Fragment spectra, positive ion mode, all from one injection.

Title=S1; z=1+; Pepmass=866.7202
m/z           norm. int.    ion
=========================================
79.0537       11            C6H7+
81.0694       38            C6H9+
93.0702       16            C7H9+
95.0858       30            C7H11+
107.0856      12            C8H11+
109.1013      19            C8H13+
119.0857      9             C9H11+
121.1011      25            C9H13+
123.1167      17            C9H15+
133.1010      13            C10H13+
135.1166      19            C10H15+
147.1166      11            C11H15+
149.1320      10            C11H17+
161.1321      11            C12H17+
261.2207      15            C18H29O+
263.2362      12
337.2725      11
569.4551      100           C37H61O4+
571.4706      100           C37H63O4+
597.4870      92            C39H65O4+
599.5028      27            C39H67O4+
849.6941      8
//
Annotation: Level 3: TG 52:7 | C55H92O6 | [M+NH4]+. Sum composition; the individual chains are not resolved. RT 14.9 min. Energy setting: 25.

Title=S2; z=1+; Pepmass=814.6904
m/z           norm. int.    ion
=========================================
81.0703       57            C6H9+
83.0860       21            C6H11+
93.0702       21            C7H9+
95.0858       54            C7H11+
107.0856      20            C8H11+
109.1013      34            C8H13+
121.1012      32            C9H13+
123.1169      25            C9H15+
135.1165      23            C10H15+
163.1480      21            C12H19+
337.2732      21            C21H37O3+
467.4083      27            C29H55O4+
493.4243      32            C31H57O4+
517.4240      100           C33H57O4+
519.4399      48            C33H59O4+
521.4561      27            C33H61O4+
541.4244      28            C35H57O4+
543.4400      34            C35H59O4+
545.4564      22            C35H61O4+
571.4703      23
573.4867      90            C37H65O4+
599.5029      75            C39H67O4+
//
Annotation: triacylglycerol; TG 48:5; C51H88O6; [M+NH4]+. Sum composition; the individual chains are not resolved. RT 14.9 min. Energy setting: 25.

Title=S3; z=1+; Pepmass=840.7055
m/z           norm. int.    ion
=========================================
81.0703       30            C6H9+
93.0703       10            C7H9+
95.0858       24            C7H11+
107.0856      12            C8H11+
109.1014      16            C8H13+
119.0855      8             C9H11+
121.1011      15            C9H13+
123.1168      20            C9H15+
133.1011      11            C10H13+
135.1168      11            C10H15+
147.1164      7             C11H15+
161.1322      8             C12H17+
189.1633      15            C14H21+
207.1744      8             C14H23O+
263.2361      13
337.2729      34            C21H37O3+
543.4400      68            C35H59O4+
545.4556      21            C35H61O4+
569.4567      9             C37H61O4+
571.4710      10            C37H63O4+
597.4878      16            C39H65O4+
599.5027      100           C39H67O4+
//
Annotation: [M+NH4]+ of TG 50:6, C53H90O6 (rule-based lipid annotation). Sum composition; the individual chains are not resolved. RT 14.9 min. Energy setting: 25.

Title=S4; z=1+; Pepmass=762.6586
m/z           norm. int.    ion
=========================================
81.0703       25            C6H9+
83.0859       13            C6H11+
85.1017       10            C6H13+
95.0858       29            C7H11+
109.1015      19            C8H13+
123.1169      12            C9H15+
135.1166      12            C10H15+
184.0730      77
185.0766      14
233.1893      13
239.2362      12
313.2731      11            C19H37O3+
463.3781      16            C29H51O4+
465.3934      45            C29H53O4+
489.3928      100           C31H53O4+
491.4086      9             C31H55O4+
495.4399      83            C31H59O4+
521.4564      9             C33H61O4+
545.4550      21
549.4866      32            C35H65O4+
575.5022      91            C37H67O4+
577.5172      39
//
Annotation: Level 3: TG 44:3 | C47H84O6 | [M+NH4]+. Sum composition; the individual chains are not resolved. RT 15.0 min. Energy setting: 25.

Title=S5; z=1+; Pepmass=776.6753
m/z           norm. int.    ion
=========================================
81.0704       43            C6H9+
83.0860       16            C6H11+
95.0859       50            C7H11+
109.1012      32            C8H13+
121.1017      22            C9H13+
123.1168      17            C9H15+
135.1167      13            C10H15+
163.1478      14            C12H19+
263.2363      18            C18H31O+
337.2733      26            C21H37O3+
479.4088      86            C30H55O4+
481.4236      38
503.4096      55            C32H55O4+
505.4258      20            C32H57O4+
517.4230      57
533.4543      30
545.4579      18            C35H61O4+
547.4716      30            C35H63O4+
559.4692      18
561.4868      100           C36H65O4+
573.4872      30            C37H65O4+
575.5033      59            C37H67O4+
//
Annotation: Level 3: TG 45:3 | C48H86O6 | [M+NH4]+. Sum composition; the individual chains are not resolved. RT 15.0 min. Energy setting: 25.

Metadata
Species: Mus musculus
MS platform: Thermo Q Exactive Plus Orbitrap
Run details: treatment: 24 h fasting, no NAC; method: positive mode, reversed phase C18; material: liver; genotype: wild type; chromatography: Reversed phase; ACQUITY UPLC CSH C18 (100 x 2.1mm,1.7um)
Data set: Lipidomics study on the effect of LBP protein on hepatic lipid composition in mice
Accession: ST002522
